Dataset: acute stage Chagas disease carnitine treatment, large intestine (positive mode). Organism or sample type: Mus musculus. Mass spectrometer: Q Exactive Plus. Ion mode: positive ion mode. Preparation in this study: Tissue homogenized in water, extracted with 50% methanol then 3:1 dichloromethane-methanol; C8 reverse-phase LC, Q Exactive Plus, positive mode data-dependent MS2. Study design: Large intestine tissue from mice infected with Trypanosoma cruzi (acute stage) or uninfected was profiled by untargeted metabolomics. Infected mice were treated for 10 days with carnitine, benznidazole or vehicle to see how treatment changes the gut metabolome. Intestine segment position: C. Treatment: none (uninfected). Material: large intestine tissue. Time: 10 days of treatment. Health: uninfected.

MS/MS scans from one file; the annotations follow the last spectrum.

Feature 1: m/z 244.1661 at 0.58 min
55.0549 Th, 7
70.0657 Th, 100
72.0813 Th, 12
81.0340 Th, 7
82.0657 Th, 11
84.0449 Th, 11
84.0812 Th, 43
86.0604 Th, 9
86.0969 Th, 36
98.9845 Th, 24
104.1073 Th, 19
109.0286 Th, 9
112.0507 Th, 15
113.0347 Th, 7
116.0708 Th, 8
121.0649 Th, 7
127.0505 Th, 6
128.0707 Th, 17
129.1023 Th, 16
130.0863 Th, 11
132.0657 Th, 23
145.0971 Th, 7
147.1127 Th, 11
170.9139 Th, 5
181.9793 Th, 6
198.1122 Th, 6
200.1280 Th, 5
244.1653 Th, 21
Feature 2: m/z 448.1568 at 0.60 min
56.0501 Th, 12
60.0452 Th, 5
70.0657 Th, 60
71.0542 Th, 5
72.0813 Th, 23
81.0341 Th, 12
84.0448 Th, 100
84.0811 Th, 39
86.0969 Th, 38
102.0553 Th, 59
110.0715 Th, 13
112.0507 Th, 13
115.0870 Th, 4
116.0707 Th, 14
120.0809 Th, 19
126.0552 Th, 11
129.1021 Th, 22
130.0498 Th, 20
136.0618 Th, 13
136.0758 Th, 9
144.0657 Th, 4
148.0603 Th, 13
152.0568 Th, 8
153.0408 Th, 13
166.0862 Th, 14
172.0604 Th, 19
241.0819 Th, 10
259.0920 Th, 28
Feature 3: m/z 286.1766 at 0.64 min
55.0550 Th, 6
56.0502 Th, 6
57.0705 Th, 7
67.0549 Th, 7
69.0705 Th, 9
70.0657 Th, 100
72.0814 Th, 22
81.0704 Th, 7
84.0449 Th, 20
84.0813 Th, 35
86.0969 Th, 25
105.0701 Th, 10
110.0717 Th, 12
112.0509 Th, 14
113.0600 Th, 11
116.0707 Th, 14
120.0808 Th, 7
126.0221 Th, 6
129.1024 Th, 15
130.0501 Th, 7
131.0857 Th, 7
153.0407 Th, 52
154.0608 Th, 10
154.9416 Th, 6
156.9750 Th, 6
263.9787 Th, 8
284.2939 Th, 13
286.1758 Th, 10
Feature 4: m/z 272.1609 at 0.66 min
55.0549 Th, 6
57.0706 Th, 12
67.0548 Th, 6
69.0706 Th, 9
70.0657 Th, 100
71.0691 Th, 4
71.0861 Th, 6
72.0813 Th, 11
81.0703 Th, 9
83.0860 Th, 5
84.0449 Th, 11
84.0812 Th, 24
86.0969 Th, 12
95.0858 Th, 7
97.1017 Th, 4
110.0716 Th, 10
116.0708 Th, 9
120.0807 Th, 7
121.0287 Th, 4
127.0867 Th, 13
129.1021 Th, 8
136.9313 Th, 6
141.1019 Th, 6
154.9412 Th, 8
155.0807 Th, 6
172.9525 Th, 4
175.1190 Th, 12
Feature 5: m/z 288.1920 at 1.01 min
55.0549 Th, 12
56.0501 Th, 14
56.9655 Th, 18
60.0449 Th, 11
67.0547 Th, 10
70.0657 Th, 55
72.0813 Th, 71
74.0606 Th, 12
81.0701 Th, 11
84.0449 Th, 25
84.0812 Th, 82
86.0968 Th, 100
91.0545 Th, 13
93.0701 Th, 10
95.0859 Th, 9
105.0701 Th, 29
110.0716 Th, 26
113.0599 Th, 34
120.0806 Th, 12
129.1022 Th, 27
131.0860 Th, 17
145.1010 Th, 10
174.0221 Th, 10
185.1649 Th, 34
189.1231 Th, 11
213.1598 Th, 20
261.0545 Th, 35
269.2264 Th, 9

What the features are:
1 (244.1661): Ion C11H22N3O3+, likely [M+H]+ of C11H21N3O3; structure open.
Possible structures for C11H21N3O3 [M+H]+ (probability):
  prolyllysine, NCCCCC(NC(=O)C1CCCN1)C(=O)O, p=6%
  Lysylproline, NCCCCC(N)C(=O)N1CCCC1C(=O)O, p=6%
  something else, p=88%
Peaks:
  m/z 55.0549 C4H7+ (loss of C7H15N3O3)
  m/z 70.0657 C4H8N+ (loss of C7H14N2O3)
  m/z 72.0813 C4H10N+ (loss of C7H12N2O3)
  m/z 81.0340 C5H5O+ (loss of C6H17N3O2)
  m/z 82.0657 C5H8N+ (loss of C6H14N2O3)
  m/z 84.0449 C4H6NO+ (loss of C7H16N2O2)
  m/z 84.0812 C5H10N+ (loss of C6H12N2O3)
  m/z 86.0604 C4H8NO+ (loss of C7H14N2O2)
  m/z 86.0969 C5H12N+ (loss of C6H10N2O3)
  m/z 104.1073 C5H14NO+ (loss of C6H8N2O2)
  m/z 109.0286 C6H5O2+ (loss of C5H17N3O)
  m/z 112.0507 C4H6N3O+ (loss of C7H16O2)
  m/z 113.0347 C4H5N2O2+ (loss of C7H17NO)
  m/z 116.0708 C5H10NO2+ (loss of C6H12N2O)
  m/z 121.0649 C8H9O+ (loss of C3H13N3O2)
  m/z 127.0505 C5H7N2O2+ (loss of C6H15NO)
  m/z 128.0707 C6H10NO2+ (loss of C5H12N2O)
  m/z 129.1023 C6H13N2O+ (loss of C5H9NO2)
  m/z 130.0863 C6H12NO2+ (loss of C5H10N2O)
  m/z 132.0657 C5H10NO3+ (loss of C6H12N2)
  m/z 145.0971 C6H13N2O2+ (loss of C5H9NO)
  m/z 147.1127 C6H15N2O2+ (loss of C5H7NO)
  m/z 198.1122 C10H16NO3+ (loss of CH6N2)
  m/z 200.1280 C10H18NO3+ (loss of CH4N2)
  m/z 244.1653 C11H22N3O3+ precursor
2 (448.1568): Ion C17H26N3O11+, likely [M+H]+ of C17H25N3O11; structure open.
Possible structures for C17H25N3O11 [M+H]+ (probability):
  CC(=O)NC(CCC(=O)O)C(=O)NC(CCC(=O)O)C(=O)NC(CCC(=O)O)C(=O)O (in silico), p=13%
  something else, p=87%
Peaks:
  m/z 56.0501 C3H6N+
  m/z 60.0452 C2H6NO+
  m/z 70.0657 C4H8N+
  m/z 72.0813 C4H10N+
  m/z 81.0341 C5H5O+
  m/z 84.0448 C4H6NO+
  m/z 84.0811 C5H10N+
  m/z 86.0969 C5H12N+
  m/z 102.0553 C4H8NO2+
  m/z 110.0715 C5H8N3+
  m/z 112.0507 C4H6N3O+
  m/z 115.0870 C5H11N2O+
  m/z 116.0707 C5H10NO2+
  m/z 120.0809 C8H10N+
  m/z 126.0552 C6H8NO2+
  m/z 129.1021 C6H13N2O+
  m/z 130.0498 C5H8NO3+
  m/z 136.0758 C8H10NO+
  m/z 144.0657 C6H10NO3+
  m/z 148.0603 C5H10NO4+
  m/z 166.0862 C9H12NO2+
  m/z 172.0604 C7H10NO4+
  m/z 241.0819 C10H13N2O5+
  m/z 259.0920 C10H15N2O6+ (loss of C7H11NO5)
3 (286.1766): Ion C13H24N3O4+, likely [M+H]+ of C13H23N3O4; structure open. Class: Carboxylic acids and derivatives.
Peaks:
  m/z 55.0550 C4H7+
  m/z 56.0502 C3H6N+
  m/z 57.0705 C4H9+
  m/z 67.0549 C5H7+
  m/z 69.0705 C5H9+
  m/z 70.0657 C4H8N+
  m/z 72.0814 C4H10N+
  m/z 81.0704 C6H9+
  m/z 84.0449 C4H6NO+
  m/z 84.0813 C5H10N+
  m/z 86.0969 C5H12N+
  m/z 105.0701 C8H9+ (loss of C5H15N3O4)
  m/z 110.0717 C5H8N3+ (loss of C8H16O4)
  m/z 112.0509 C4H6N3O+ (loss of C9H18O3)
  m/z 113.0600 C6H9O2+ (loss of C7H15N3O2)
  m/z 116.0707 C5H10NO2+ (loss of C8H14N2O2)
  m/z 120.0808 C8H10N+ (loss of C5H14N2O4)
  m/z 129.1024 C6H13N2O+ (loss of C7H11NO3)
  m/z 130.0501 C5H8NO3+ (loss of C8H16N2O)
  m/z 131.0857 C10H11+ (loss of C3H13N3O4)
  m/z 154.0608 C6H8N3O2+ (loss of C7H16O2)
  m/z 286.1758 C13H24N3O4+ precursor
4 (272.1609): Ion C12H22N3O4+, likely [M+H]+ of C12H21N3O4; structure open.
Peaks:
  m/z 55.0549 C4H7+
  m/z 57.0706 C4H9+
  m/z 67.0548 C5H7+
  m/z 69.0706 C5H9+
  m/z 70.0657 C4H8N+
  m/z 71.0861 C5H11+
  m/z 72.0813 C4H10N+
  m/z 81.0703 C6H9+ (loss of C6H13N3O4)
  m/z 83.0860 C6H11+ (loss of C6H11N3O4)
  m/z 84.0449 C4H6NO+ (loss of C8H16N2O3)
  m/z 84.0812 C5H10N+ (loss of C7H12N2O4)
  m/z 86.0969 C5H12N+ (loss of C7H10N2O4)
  m/z 95.0858 C7H11+ (loss of C5H11N3O4)
  m/z 97.1017 C7H13+ (loss of C5H9N3O4)
  m/z 110.0716 C5H8N3+ (loss of C7H14O4)
  m/z 116.0708 C5H10NO2+ (loss of C7H12N2O2)
  m/z 120.0807 C8H10N+ (loss of C4H12N2O4)
  m/z 121.0287 C7H5O2+ (loss of C5H17N3O2)
  m/z 127.0867 C6H11N2O+ (loss of C6H11NO3)
  m/z 129.1021 C6H13N2O+ (loss of C6H9NO3)
  m/z 141.1019 C7H13N2O+ (loss of C5H9NO3)
5 (288.1920): Ion C13H26N3O4+, likely [M+H]+ of C13H25N3O4; structure open.
Peaks:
  m/z 55.0549 C4H7+
  m/z 56.0501 C3H6N+
  m/z 60.0449 C2H6NO+
  m/z 67.0547 C5H7+
  m/z 70.0657 C4H8N+
  m/z 72.0813 C4H10N+
  m/z 74.0606 C3H8NO+
  m/z 81.0701 C6H9+
  m/z 84.0449 C4H6NO+
  m/z 84.0812 C5H10N+
  m/z 86.0968 C5H12N+
  m/z 91.0545 C7H7+ (loss of C6H19N3O4)
  m/z 93.0701 C7H9+ (loss of C6H17N3O4)
  m/z 95.0859 C7H11+ (loss of C6H15N3O4)
  m/z 105.0701 C8H9+ (loss of C5H17N3O4)
  m/z 110.0716 C5H8N3+ (loss of C8H18O4)
  m/z 113.0599 C6H9O2+ (loss of C7H17N3O2)
  m/z 120.0806 C8H10N+ (loss of C5H16N2O4)
  m/z 129.1022 C6H13N2O+ (loss of C7H13NO3)
  m/z 131.0860 C10H11+ (loss of C3H15N3O4)
  m/z 145.1010 C11H13+ (loss of C2H13N3O4)
  m/z 185.1649 C10H21N2O+ (loss of C3H5NO3)
  m/z 189.1231 C8H17N2O3+ (loss of C5H9NO)
  m/z 213.1598 C11H21N2O2+ (loss of C2H5NO2)
